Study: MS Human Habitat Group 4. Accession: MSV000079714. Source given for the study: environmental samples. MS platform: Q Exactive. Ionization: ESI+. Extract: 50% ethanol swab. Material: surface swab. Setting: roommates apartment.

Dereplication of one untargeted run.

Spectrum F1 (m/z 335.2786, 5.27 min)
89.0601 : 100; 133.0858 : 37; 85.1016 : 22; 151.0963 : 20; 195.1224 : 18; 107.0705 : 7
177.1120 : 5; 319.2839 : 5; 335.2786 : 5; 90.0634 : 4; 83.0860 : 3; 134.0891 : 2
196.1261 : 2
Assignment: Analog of Tetraethyleneglycol monobutyl ether (CCCCOCCOCCOCCOCCO); mass difference +84.0939, +C6H12. So [M+H]+ of C18H38O5. The link is tentative.
Peak formulas, by exact mass: 335.2786 C18H39O5+ precursor; 195.1224 C8H19O5+; 151.0963 C6H15O4+; 107.0705 C4H11O3+; 83.0860 C6H11+

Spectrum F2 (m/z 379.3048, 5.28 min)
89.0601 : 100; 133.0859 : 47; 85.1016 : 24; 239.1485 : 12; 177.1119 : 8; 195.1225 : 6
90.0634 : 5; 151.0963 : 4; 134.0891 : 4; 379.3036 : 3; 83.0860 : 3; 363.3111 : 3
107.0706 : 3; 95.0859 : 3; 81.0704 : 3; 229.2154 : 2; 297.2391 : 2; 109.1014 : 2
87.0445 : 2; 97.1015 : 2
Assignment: Composition C20H43O6+; not identified further. Class: Organooxygen compounds. (p = 1.00).
Peak formulas, by exact mass: 379.3036 C20H43O6+ precursor; 239.1485 C10H23O6+; 195.1225 C8H19O5+; 177.1119 C8H17O4+; 89.0601 C4H9O2+; 85.1016 C6H13+

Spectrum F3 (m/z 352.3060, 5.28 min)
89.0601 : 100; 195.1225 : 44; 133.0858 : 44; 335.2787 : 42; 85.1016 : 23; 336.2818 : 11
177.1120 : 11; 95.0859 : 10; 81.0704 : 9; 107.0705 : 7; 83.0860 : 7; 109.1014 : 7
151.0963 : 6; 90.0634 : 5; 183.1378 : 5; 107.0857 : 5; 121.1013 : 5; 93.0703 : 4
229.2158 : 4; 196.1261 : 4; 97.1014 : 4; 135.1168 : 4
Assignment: Ion C18H42NO5+, likely [M+NH4]+ of C18H38O5; structure open. Class: Organooxygen compounds. (p = 0.95).
Candidates for C18H38O5 [M+NH4]+, with the chance of each: 0.37 2-[2-[2-(2-decoxyethoxy)ethoxy]ethoxy]ethanol, CCCCCCCCCCOCCOCCOCCOCCO; 0.05 2-[2-[2-[2-(8-methylnonoxy)ethoxy]ethoxy]ethoxy]ethanol, CC(C)CCCCCCCOCCOCCOCCOCCO; 0.58 something else
Peak formulas, by exact mass: 335.2787 C18H39O5+ (loss of NH3); 195.1225 C8H19O5+; 183.1378 C11H19O2+; 151.0963 C6H15O4+; 135.1168 C10H15+; 121.1013 C9H13+; 109.1014 C8H13+; 107.0857 C8H11+; 107.0705 C4H11O3+; 97.1014 C7H13+; 95.0859 C7H11+; 93.0703 C7H9+; 85.1016 C6H13+; 83.0860 C6H11+; 81.0704 C6H9+

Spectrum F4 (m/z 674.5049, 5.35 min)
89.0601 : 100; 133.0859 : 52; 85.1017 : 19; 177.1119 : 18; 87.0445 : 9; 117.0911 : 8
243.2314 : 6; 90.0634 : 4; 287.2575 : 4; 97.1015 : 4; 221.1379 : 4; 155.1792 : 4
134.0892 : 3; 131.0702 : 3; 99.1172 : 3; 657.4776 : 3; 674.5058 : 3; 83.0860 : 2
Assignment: Ion C33H72NO12+, likely [M+NH4]+ of C33H68O12; structure open. Class: Organooxygen compounds. (p = 0.99).
Candidates for C33H68O12 [M+NH4]+, with the chance of each: 0.55 CCCCCCCCCCCOCCOCCOCCOCCOCCOCCOCCOCCOCCOCCOCCO; 0.45 something else
Peak formulas, by exact mass: 674.5058 C33H72NO12+ precursor; 243.2314 C15H31O2+; 177.1119 C8H17O4+; 117.0911 C6H13O2+; 89.0601 C4H9O2+; 87.0445 C4H7O2+; 85.1017 C6H13+

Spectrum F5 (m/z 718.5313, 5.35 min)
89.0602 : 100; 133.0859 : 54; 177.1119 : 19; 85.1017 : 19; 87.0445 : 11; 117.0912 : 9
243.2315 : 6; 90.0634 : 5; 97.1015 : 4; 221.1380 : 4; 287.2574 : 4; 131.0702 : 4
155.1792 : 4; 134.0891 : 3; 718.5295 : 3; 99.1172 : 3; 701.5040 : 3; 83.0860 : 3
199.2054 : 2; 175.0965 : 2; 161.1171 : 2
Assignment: Ion C35H76NO13+, likely [M+NH4]+ of C35H72O13; structure open. Class: Organooxygen compounds. (p = 0.97).
Candidates for C35H72O13 [M+NH4]+, with the chance of each: 0.48 CCCCCCCCCCCOCCOCCOCCOCCOCCOCCOCCOCCOCCOCCOCCOCCO; 0.52 something else
Peak formulas, by exact mass: 718.5295 C35H76NO13+ precursor; 243.2315 C15H31O2+; 177.1119 C8H17O4+; 117.0912 C6H13O2+; 97.1015 C7H13+; 89.0602 C4H9O2+; 87.0445 C4H7O2+; 85.1017 C6H13+

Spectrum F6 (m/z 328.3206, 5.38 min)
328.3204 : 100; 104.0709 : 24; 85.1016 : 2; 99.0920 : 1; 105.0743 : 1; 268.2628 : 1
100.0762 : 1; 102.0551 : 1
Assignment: Composition C20H42NO2+; not identified further. (p = 0.99).
Candidates for C20H41NO2 [M+H]+, with the chance of each: 0.43 carboxymethyl-hexadecyl-dimethylazanium, CCCCCCCCCCCCCCCC[N+](C)(C)CC(=O)[O-]; 0.57 something else
Peak formulas, by exact mass: 328.3204 C20H42NO2+ precursor; 104.0709 C4H10NO2+; 85.1016 C6H13+

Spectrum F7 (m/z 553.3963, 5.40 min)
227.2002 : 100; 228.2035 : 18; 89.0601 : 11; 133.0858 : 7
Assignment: Composition C28H57O10+; not identified further. (p = 0.99).
Peak formulas, by exact mass: 227.2002 C14H27O2+; 89.0601 C4H9O2+

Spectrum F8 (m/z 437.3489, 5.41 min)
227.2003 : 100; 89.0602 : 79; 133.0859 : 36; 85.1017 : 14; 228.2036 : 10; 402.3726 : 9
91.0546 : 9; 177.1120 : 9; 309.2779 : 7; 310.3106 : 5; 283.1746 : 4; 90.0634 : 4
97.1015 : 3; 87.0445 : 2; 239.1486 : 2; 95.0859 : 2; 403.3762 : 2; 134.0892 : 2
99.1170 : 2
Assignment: Ion C23H49O7+, likely [M+H]+ of C23H48O7; structure open. Class: Organooxygen compounds. (p = 0.96).
Candidates for C23H48O7 [M+H]+, with the chance of each: 0.47 CCCCCCCCCCCOCCOCCOCCOCCOCCOCCO; 0.53 something else
Peak formulas, by exact mass: 227.2003 C14H27O2+; 177.1120 C8H17O4+; 91.0546 C7H7+; 89.0602 C4H9O2+; 85.1017 C6H13+

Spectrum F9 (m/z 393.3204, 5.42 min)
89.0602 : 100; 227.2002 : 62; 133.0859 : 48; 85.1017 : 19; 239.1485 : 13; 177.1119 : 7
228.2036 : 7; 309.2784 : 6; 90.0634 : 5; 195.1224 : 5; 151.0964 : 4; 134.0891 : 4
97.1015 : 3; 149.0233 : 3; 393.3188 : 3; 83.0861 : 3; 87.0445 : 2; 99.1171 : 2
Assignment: Ion C21H45O6+, likely [M+H]+ of C21H44O6; structure open. Class: Organooxygen compounds. (p = 0.99).
Candidates for C21H44O6 [M+H]+, with the chance of each: 0.48 2-[2-[2-[2-(2-undecoxyethoxy)ethoxy]ethoxy]ethoxy]ethanol, CCCCCCCCCCCOCCOCCOCCOCCOCCO; 0.07 CCCCCCCC(C)CCOCCOCCOCCOCCOCCO; 0.05 CCCCCCCCC(C)COCCOCCOCCOCCOCCO; 0.03 CCC(C)CCCCCCCOCCOCCOCCOCCOCCO; 0.37 something else
Peak formulas, by exact mass: 393.3188 C21H45O6+ precursor; 309.2784 C20H37O2+ (loss of CH8O4); 239.1485 C10H23O6+; 195.1224 C8H19O5+; 151.0964 C6H15O4+; 85.1017 C6H13+

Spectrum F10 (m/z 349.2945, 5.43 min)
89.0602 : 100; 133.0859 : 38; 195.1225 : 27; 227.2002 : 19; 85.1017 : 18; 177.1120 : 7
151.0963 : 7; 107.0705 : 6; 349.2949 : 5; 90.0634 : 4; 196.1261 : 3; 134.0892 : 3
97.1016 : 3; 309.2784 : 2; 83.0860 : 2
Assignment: Ion C19H41O5+, likely [M+H]+ of C19H40O5; structure open. Class: Organooxygen compounds. (p = 0.98).
Candidates for C19H40O5 [M+H]+, with the chance of each: 0.30 2-[2-[2-(2-undecoxyethoxy)ethoxy]ethoxy]ethanol, CCCCCCCCCCCOCCOCCOCCOCCO; 0.06 2-[2-[2-[2-(3-methyldecoxy)ethoxy]ethoxy]ethoxy]ethanol, CCCCCCCC(C)CCOCCOCCOCCOCCO; 0.05 2-[2-[2-[2-(2-methyldecoxy)ethoxy]ethoxy]ethoxy]ethanol, CCCCCCCCC(C)COCCOCCOCCOCCO; 0.04 2-[2-[2-[2-(9-methyldecoxy)ethoxy]ethoxy]ethoxy]ethanol, CC(C)CCCCCCCCOCCOCCOCCOCCO; 0.03 2-[2-[2-[2-(4-methyldecoxy)ethoxy]ethoxy]ethoxy]ethanol, CCCCCCC(C)CCCOCCOCCOCCOCCO; 0.52 something else
Peak formulas, by exact mass: 349.2949 C19H41O5+ precursor; 195.1225 C8H19O5+; 151.0963 C6H15O4+; 107.0705 C4H11O3+; 85.1017 C6H13+

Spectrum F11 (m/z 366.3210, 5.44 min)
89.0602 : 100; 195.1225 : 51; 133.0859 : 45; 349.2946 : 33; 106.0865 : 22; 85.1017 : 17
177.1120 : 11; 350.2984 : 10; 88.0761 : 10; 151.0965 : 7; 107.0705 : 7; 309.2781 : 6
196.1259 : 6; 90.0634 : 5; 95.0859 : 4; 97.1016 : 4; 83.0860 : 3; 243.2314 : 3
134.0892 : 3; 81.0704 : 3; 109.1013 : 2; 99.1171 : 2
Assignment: Composition C19H44NO5+; not identified further. Class: Organooxygen compounds. (p = 1.00).
Peak formulas, by exact mass: 349.2946 C19H41O5+ (loss of NH3); 195.1225 C8H19O5+; 151.0965 C6H15O4+; 107.0705 C4H11O3+; 95.0859 C7H11+; 85.1017 C6H13+

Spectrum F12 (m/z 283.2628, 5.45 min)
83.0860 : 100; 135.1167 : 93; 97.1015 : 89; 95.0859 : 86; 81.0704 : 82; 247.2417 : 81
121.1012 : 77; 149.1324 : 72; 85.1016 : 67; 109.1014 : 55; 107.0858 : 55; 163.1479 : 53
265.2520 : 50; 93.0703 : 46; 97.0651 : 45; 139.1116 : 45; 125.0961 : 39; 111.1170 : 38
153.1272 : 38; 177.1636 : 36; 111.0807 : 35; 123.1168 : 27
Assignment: Composition C18H35O2+; not identified further. May be an in-source fragment. (p = 1.00).
Peak formulas, by exact mass: 265.2520 C18H33O+ (loss of H2O); 247.2417 C18H31+ (loss of 2 H2O); 153.1272 C10H17O+; 149.1324 C11H17+; 139.1116 C9H15O+; 135.1167 C10H15+; 125.0961 C8H13O+; 123.1168 C9H15+; 121.1012 C9H13+; 111.1170 C8H15+; 111.0807 C7H11O+; 109.1014 C8H13+; 107.0858 C8H11+; 97.1015 C7H13+; 97.0651 C6H9O+; 95.0859 C7H11+; 93.0703 C7H9+; 85.1016 C6H13+; 83.0860 C6H11+; 81.0704 C6H9+

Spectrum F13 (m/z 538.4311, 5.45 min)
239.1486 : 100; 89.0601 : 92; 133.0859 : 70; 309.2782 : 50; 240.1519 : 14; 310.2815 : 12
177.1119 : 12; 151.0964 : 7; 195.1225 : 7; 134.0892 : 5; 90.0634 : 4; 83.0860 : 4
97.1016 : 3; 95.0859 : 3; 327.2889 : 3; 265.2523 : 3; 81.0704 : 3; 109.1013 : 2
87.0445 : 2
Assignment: Ion C28H60NO8+, likely [M+NH4]+ of C28H56O8; structure open. (p = 0.98).
Peak formulas, by exact mass: 239.1486 C10H23O6+; 195.1225 C8H19O5+; 151.0964 C6H15O4+

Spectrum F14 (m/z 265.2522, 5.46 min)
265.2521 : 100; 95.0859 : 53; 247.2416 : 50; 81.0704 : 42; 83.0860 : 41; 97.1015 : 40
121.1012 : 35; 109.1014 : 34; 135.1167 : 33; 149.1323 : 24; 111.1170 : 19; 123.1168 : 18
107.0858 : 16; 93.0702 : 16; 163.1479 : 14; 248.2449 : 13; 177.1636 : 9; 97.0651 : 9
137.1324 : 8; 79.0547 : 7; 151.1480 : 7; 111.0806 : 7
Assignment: Composition C18H33O+; not identified further. (p = 1.00).
Peak formulas, by exact mass: 265.2521 C18H33O+ precursor; 247.2416 C18H31+ (loss of H2O); 177.1636 C13H21+ (loss of C5H12O); 163.1479 C12H19+; 151.1480 C11H19+; 149.1323 C11H17+; 137.1324 C10H17+; 135.1167 C10H15+; 123.1168 C9H15+; 121.1012 C9H13+; 111.1170 C8H15+; 111.0806 C7H11O+; 109.1014 C8H13+; 107.0858 C8H11+; 97.1015 C7H13+; 97.0651 C6H9O+; 95.0859 C7H11+; 93.0702 C7H9+; 83.0860 C6H11+; 81.0704 C6H9+; 79.0547 C6H7+

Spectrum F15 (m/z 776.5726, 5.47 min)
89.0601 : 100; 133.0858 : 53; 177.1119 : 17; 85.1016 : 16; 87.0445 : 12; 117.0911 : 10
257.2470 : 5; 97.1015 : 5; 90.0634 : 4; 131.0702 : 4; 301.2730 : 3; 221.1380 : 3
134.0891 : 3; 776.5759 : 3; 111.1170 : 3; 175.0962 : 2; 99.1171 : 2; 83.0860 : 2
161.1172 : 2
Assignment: Ion C38H82NO14+, likely [M+NH4]+ of C38H78O14; structure open. Class: Organooxygen compounds. (p = 0.91).
Candidates for C38H78O14 [M+NH4]+, with the chance of each: 0.30 CCCCCCCCCCCCOCCOCCOCCOCCOCCOCCOCCOCCOCCOCCOCCOCCOCCO; 0.70 something else
Peak formulas, by exact mass: 776.5759 C38H82NO14+ precursor; 257.2470 C16H33O2+; 177.1119 C8H17O4+; 117.0911 C6H13O2+; 97.1015 C7H13+; 89.0601 C4H9O2+; 87.0445 C4H7O2+; 85.1016 C6H13+

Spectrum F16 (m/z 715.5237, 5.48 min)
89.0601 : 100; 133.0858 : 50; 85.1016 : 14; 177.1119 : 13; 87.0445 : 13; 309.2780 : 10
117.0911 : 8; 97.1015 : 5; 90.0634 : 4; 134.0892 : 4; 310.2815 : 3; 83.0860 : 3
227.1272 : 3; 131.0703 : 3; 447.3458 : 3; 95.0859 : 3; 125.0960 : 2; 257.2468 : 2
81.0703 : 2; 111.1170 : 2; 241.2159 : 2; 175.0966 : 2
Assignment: Composition C36H75O13+; not identified further. Class: Organooxygen compounds. (p = 0.98).
Peak formulas, by exact mass: 309.2780 C20H37O2+; 177.1119 C8H17O4+; 117.0911 C6H13O2+; 97.1015 C7H13+; 89.0601 C4H9O2+; 87.0445 C4H7O2+; 85.1016 C6H13+

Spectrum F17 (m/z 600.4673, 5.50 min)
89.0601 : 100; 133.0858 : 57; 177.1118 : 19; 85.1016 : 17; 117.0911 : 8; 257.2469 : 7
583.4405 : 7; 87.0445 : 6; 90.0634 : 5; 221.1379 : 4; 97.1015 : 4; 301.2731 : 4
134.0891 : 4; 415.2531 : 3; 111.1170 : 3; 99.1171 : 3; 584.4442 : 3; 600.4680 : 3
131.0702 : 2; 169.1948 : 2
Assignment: Ion C30H66NO10+, likely [M+NH4]+ of C30H62O10; structure open. Class: Organooxygen compounds. (p = 0.96).
Candidates for C30H62O10 [M+NH4]+, with the chance of each: 0.51 CCCCCCCCCCOCC(C)OCC(C)OCCOCCOCCOCCOCCOCCOCCO; 0.03 Polidocanol, CCCCCCCCCCCCOCCOCCOCCOCCOCCOCCOCCOCCOCCO; 0.46 something else
Peak formulas, by exact mass: 600.4680 C30H66NO10+ precursor; 583.4405 C30H63O10+ (loss of NH3); 301.2731 C18H37O3+; 257.2469 C16H33O2+; 221.1379 C10H21O5+; 177.1118 C8H17O4+; 117.0911 C6H13O2+; 97.1015 C7H13+; 89.0601 C4H9O2+; 87.0445 C4H7O2+; 85.1016 C6H13+

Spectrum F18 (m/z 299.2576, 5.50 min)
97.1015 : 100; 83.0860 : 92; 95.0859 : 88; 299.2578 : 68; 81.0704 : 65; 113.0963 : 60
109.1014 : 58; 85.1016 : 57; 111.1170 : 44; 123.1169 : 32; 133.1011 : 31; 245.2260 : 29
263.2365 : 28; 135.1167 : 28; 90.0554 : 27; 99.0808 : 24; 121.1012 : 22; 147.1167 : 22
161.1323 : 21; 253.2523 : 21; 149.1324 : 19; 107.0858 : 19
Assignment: Composition C18H35O3+; not identified further. (p = 1.00).
Peak formulas, by exact mass: 299.2578 C18H35O3+ precursor; 263.2365 C18H31O+ (loss of 2 H2O); 253.2523 C17H33O+ (loss of CH2O2); 245.2260 C18H29+ (loss of 3 H2O); 161.1323 C12H17+; 149.1324 C11H17+; 147.1167 C11H15+; 135.1167 C10H15+; 123.1169 C9H15+; 121.1012 C9H13+; 113.0963 C7H13O+; 111.1170 C8H15+; 109.1014 C8H13+; 107.0858 C8H11+; 99.0808 C6H11O+; 97.1015 C7H13+; 95.0859 C7H11+; 85.1016 C6H13+; 83.0860 C6H11+; 81.0704 C6H9+

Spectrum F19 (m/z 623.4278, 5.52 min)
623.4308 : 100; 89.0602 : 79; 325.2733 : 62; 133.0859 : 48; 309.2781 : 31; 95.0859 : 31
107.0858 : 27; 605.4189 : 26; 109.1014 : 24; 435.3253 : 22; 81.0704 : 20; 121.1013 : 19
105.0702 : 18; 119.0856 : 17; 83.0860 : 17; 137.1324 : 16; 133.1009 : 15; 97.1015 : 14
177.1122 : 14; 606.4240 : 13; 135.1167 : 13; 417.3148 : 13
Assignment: Composition C39H59O6+; not identified further. (p = 0.97).
Peak formulas, by exact mass: 623.4308 C39H59O6+ precursor; 605.4189 C39H57O5+ (loss of H2O); 435.3253 C30H43O2+; 417.3148 C30H41O+; 325.2733 C20H37O3+; 309.2781 C20H37O2+; 137.1324 C10H17+; 135.1167 C10H15+; 121.1013 C9H13+; 119.0856 C9H11+; 109.1014 C8H13+; 107.0858 C8H11+; 105.0702 C8H9+; 97.1015 C7H13+; 95.0859 C7H11+; 83.0860 C6H11+; 81.0704 C6H9+

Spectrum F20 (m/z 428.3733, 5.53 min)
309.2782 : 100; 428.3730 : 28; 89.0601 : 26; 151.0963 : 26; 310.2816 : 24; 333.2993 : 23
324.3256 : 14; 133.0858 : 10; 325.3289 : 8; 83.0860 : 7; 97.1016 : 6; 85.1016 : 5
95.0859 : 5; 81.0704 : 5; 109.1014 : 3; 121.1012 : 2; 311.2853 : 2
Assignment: Composition C25H50NO4+; not identified further. (p = 0.97).
Candidates for C25H50NO4 [M]+, with the chance of each: 0.29 CCCCCCCCC=CCCCCCCCC(=O)OCC[N+](C)(CCO)CCO; 0.71 something else
Peak formulas, by exact mass: 428.3730 C25H50NO4+ precursor; 333.2993 C19H41O4+ (loss of C6H9N); 324.3256 C21H42NO+; 309.2782 C20H37O2+; 151.0963 C6H15O4+; 97.1016 C7H13+; 95.0859 C7H11+; 85.1016 C6H13+; 83.0860 C6H11+; 81.0704 C6H9+

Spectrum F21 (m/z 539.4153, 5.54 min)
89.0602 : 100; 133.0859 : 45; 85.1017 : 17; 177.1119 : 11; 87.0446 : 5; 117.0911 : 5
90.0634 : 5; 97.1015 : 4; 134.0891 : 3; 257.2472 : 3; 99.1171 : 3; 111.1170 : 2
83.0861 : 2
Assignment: Composition C28H59O9+; not identified further. Class: Organooxygen compounds. (p = 0.95).
Peak formulas, by exact mass: 177.1119 C8H17O4+; 117.0911 C6H13O2+; 89.0602 C4H9O2+; 87.0446 C4H7O2+; 85.1017 C6H13+

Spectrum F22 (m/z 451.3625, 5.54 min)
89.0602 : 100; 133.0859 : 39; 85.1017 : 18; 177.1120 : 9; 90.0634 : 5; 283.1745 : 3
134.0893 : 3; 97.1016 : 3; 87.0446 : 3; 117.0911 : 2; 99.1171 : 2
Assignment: Composition C24H51O7+; not identified further. Class: Organooxygen compounds. (p = 1.00).
Peak formulas, by exact mass: 85.1017 C6H13+

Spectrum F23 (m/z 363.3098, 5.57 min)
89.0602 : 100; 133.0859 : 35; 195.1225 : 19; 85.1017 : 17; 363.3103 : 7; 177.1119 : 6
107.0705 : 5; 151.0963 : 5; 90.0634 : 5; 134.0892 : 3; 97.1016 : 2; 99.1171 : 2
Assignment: Composition C20H43O5+; not identified further. Class: Organooxygen compounds. (p = 1.00).
Peak formulas, by exact mass: 363.3103 C20H43O5+ precursor; 195.1225 C8H19O5+; 151.0963 C6H15O4+; 107.0705 C4H11O3+; 85.1017 C6H13+

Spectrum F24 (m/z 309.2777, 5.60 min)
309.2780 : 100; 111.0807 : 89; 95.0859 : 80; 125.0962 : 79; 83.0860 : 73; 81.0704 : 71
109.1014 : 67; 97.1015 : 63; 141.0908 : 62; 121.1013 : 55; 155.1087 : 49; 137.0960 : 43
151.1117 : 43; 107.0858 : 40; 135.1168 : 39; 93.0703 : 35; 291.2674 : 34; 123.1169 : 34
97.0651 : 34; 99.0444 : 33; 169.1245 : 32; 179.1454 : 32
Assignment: Composition C20H37O2+; not identified further. (p = 0.97).
Peak formulas, by exact mass: 309.2780 C20H37O2+ precursor; 151.1117 C10H15O+; 141.0908 C8H13O2+; 137.0960 C9H13O+; 135.1168 C10H15+; 125.0962 C8H13O+; 123.1169 C9H15+; 121.1013 C9H13+; 111.0807 C7H11O+; 109.1014 C8H13+; 107.0858 C8H11+; 99.0444 C5H7O2+; 97.1015 C7H13+; 97.0651 C6H9O+; 95.0859 C7H11+; 93.0703 C7H9+; 83.0860 C6H11+; 81.0704 C6H9+

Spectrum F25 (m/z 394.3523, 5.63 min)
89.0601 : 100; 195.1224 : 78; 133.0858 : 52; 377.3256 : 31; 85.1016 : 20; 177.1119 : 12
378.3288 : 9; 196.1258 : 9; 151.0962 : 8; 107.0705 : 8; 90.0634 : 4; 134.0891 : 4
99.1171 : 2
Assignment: Ion C21H48NO5+, likely [M+NH4]+ of C21H44O5; structure open. Class: Organooxygen compounds. (p = 0.97).
Candidates for C21H44O5 [M+NH4]+, with the chance of each: 0.30 2-[2-[2-(2-tridecoxyethoxy)ethoxy]ethoxy]ethanol, CCCCCCCCCCCCCOCCOCCOCCOCCO; 0.05 2-[2-[2-[2-(11-methyldodecoxy)ethoxy]ethoxy]ethoxy]ethanol, CC(C)CCCCCCCCCCOCCOCCOCCOCCO; 0.65 something else
Peak formulas, by exact mass: 377.3256 C21H45O5+ (loss of NH3); 195.1224 C8H19O5+; 151.0962 C6H15O4+; 107.0705 C4H11O3+; 85.1016 C6H13+
